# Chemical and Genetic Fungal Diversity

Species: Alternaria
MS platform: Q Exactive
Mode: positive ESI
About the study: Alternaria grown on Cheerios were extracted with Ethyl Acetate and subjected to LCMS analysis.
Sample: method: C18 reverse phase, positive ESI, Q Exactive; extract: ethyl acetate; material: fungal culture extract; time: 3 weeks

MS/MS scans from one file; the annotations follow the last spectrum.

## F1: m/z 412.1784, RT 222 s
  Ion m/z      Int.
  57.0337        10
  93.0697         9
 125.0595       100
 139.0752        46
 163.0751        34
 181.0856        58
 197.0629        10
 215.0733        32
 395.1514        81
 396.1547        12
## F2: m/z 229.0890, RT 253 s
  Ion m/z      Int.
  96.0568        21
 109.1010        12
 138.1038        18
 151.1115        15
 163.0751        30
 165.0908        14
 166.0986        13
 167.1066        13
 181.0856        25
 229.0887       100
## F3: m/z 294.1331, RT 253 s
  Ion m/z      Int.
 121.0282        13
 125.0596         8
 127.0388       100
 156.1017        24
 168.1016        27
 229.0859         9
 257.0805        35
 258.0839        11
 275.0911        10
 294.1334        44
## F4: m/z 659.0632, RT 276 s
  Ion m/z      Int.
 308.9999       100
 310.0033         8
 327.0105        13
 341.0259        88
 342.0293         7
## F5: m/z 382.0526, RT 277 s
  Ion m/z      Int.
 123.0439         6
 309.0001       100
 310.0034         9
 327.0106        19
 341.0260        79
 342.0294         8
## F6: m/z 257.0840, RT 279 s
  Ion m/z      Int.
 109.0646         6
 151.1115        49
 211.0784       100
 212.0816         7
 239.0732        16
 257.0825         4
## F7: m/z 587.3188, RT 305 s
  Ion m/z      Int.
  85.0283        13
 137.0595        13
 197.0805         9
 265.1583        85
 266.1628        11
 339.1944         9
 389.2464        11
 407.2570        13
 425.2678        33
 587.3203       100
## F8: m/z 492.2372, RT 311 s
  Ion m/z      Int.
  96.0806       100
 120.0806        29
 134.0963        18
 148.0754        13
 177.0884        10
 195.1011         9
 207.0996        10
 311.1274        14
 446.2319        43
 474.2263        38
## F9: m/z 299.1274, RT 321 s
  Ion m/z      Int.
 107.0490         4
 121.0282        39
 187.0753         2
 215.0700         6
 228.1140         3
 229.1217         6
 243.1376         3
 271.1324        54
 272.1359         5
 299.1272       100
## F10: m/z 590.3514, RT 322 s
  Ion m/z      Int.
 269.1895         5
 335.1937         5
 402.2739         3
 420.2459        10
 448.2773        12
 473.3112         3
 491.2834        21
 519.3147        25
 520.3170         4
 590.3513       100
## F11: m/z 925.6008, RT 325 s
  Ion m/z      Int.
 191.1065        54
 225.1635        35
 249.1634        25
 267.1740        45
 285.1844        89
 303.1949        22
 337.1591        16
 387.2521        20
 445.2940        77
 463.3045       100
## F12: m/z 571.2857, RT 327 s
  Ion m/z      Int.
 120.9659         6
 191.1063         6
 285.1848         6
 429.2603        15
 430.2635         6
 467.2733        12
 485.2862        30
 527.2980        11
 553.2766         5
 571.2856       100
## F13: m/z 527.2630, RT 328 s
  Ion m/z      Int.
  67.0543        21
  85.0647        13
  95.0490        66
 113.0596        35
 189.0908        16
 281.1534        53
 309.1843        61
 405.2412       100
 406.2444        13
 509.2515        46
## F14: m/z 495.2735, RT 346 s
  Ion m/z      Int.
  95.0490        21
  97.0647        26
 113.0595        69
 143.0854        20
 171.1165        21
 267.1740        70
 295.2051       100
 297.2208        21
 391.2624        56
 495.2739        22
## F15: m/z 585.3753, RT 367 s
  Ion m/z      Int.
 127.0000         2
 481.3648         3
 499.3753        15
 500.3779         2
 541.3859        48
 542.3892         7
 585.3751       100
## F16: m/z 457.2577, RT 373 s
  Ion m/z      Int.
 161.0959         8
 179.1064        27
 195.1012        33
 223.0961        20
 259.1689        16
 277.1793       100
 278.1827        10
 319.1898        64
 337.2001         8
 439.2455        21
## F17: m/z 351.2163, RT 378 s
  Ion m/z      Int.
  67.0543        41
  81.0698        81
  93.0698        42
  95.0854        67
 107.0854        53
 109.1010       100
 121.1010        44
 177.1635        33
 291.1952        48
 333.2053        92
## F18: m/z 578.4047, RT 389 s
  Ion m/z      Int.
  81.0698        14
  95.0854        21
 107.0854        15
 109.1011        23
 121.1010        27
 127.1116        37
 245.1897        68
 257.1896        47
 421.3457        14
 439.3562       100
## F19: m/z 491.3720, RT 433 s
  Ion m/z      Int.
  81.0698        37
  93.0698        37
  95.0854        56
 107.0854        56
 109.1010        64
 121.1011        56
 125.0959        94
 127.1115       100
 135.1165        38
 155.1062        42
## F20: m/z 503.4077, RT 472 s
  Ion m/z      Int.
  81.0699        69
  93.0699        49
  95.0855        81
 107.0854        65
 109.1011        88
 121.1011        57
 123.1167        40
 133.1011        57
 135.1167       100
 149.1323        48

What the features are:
F1 (412.1784): Ion C20H30NO6S+, likely [M+NH4]+ of C20H26O6S; structure open.
F2 (229.0890): Ion formula C11H17O3S+; adduct and structure open.
F3 (294.1331): Fragments: 168.1016 C9H14NO2+, 156.1017 C8H14NO2+, 127.0388 C6H7O3+. Ion C15H20NO5+, likely [M+H]+ of C15H19NO5; structure open. Estimated probability 0.93.
F4 (659.0632): Peaks explained: 341.0259 C15H10NaO8+, 327.0105 C14H8NaO8+. Ion formula C30H20NaO16+; adduct and structure open. Estimated probability 0.95.
F5 (382.0526): Ion formula C17H13NNaO8+; adduct and structure open. This ion alone may not settle the call.
F6 (257.0840): Assigned ions: 239.0732 C12H15O3S+, 211.0784 C11H15O2S+, 151.1115 C10H15O+. Ion C12H17O4S+, likely [M+H]+ of C12H16O4S; structure open. Estimated probability 0.94.
F7 (587.3188): Peaks explained: 425.2678 C27H37O4+, 407.2570 C27H35O3+, 265.1583 C19H21O+, 137.0595 C8H9O2+. Ion formula C33H47O9+; adduct and structure open. Estimated probability 0.98.
F8 (492.2372): Main product ions: 474.2263 C29H32NO5+, 446.2319 C28H32NO4+, 96.0806 C6H10N+. The ion is best explained as C29H34NO6+.
F9 (299.1274): Main product ions: 271.1324 C17H19O3+, 243.1376 C16H19O2+, 229.1217 C15H17O2+, 215.0700 C13H11O3+, 121.0282 C7H5O2+, 107.0490 C7H7O+. Ion formula C18H19O4+; adduct and structure open. Estimated probability 0.98.
F10 (590.3514): Fragment formulas: 519.3147 C25H44N4NaO6+, 491.2834 C23H40N4NaO6+. Ion C28H49N5NaO7+, likely [M+Na]+ of C28H49N5O7; structure open. Class: Peptidomimetics. Estimated probability 0.99.
F11 (925.6008): Ion formula C54H85O12+; adduct and structure open.
F12 (571.2857): Ion C30H44NaO9+, likely [M+Na]+ of C30H44O9; structure open.
F13 (527.2630): Fragment formulas: 405.2412 C27H33O3+, 309.1843 C21H25O2+, 95.0490 C6H7O+. Ion formula C30H39O8+; adduct and structure open. Estimated probability 0.94.
F14 (495.2735): Ion formula C30H39O6+; adduct and structure open. This ion alone may not settle the call.
F15 (585.3753): Fragments: 541.3859 C32H54NaO5+, 499.3753 C30H52NaO4+. Ion C33H54NaO7+, likely [M+Na]+ of C33H54O7; structure open. Estimated probability 0.97.
F16 (457.2577): Main product ions: 319.1898 C19H27O4+, 277.1793 C17H25O3+, 195.1012 C11H15O3+, 179.1064 C11H15O2+. Ion formula C27H37O6+; adduct and structure open. Estimated probability 0.94.
F17 (351.2163): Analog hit: FA 18:2;O3 | [M+H-2H2O]+ | delta +58.0055 | +C2H2O2. Ion formula C20H31O5+. The link is tentative.
F18 (578.4047): Fragment formulas: 439.3562 C30H47O2+, 257.1896 C18H25O+, 245.1897 C17H25O+, 127.1116 C8H15O+. Ion formula C33H56NO7+; adduct and structure open. Estimated probability 0.98.
F19 (491.3720): Peaks explained: 127.1115 C8H15O+, 121.1011 C9H13+, 109.1010 C8H13+, 95.0854 C7H11+. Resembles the [M+H-H2O]+ spectrum of Panaxatriol (CC1(C)CCCC(C)(C2CCC3(C)C2C(O)CC2C4(C)CCC(O)C(C)(C)C4C(O)CC23C)O1, m/z 459.3833); the precursor differs by +O2. That gives C30H51O5+. The formula is firmer than the structure.
F20 (503.4077): Ion formula C32H55O4+; adduct and structure open.
